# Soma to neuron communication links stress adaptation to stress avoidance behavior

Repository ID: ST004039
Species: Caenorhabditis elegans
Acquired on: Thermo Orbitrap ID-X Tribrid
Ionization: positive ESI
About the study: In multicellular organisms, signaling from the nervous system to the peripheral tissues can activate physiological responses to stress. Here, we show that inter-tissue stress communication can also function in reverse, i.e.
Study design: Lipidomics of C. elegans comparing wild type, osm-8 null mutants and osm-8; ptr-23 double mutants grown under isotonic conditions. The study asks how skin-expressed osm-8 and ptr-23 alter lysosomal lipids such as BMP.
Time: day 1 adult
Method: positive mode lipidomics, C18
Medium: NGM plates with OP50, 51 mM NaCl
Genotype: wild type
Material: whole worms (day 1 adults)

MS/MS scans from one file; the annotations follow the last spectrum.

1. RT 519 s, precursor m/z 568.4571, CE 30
102.091	39
123.117	260	C9H15+
311.294	130	C20H39O2+
328.320	37
368.352	999	C23H46NO2+
369.357	59
394.368	52	C25H48NO2+ (loss of C8H14O4)
568.456	397	C33H62NO6+ precursor
2. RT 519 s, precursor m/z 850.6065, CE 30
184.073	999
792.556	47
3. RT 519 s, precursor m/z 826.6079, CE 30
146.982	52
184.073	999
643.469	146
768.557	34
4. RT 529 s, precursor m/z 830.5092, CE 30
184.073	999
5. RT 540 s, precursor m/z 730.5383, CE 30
184.073	999	C5H15NO4P+
6. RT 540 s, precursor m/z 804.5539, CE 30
86.096	41	C5H12N+
184.073	999	C5H15NO4P+
7. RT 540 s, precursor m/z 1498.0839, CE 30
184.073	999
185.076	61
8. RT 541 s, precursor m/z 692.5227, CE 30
184.073	999	C5H15NO4P+

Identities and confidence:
1 (568.4571): Tentative composition C33H62NO6+.
2 (850.6065): No annotation.
3 (826.6079): Unknown.
4 (830.5092): Tentative composition C45H78KNO8P+.
5 (730.5383): Composition C40H77NO8P+; not identified further. Class: Glycerophospholipids.
6 (804.5539): PC 38:7, C46H78NO8P, [M+H]+; phosphatidylcholine by its class-specific fragments.
7 (1498.0839): Unknown.
8 (692.5227): C37H75NO8P+; most likely C37H74NO8P as [M+H]+. No structure assigned. Class: Glycerophospholipids.
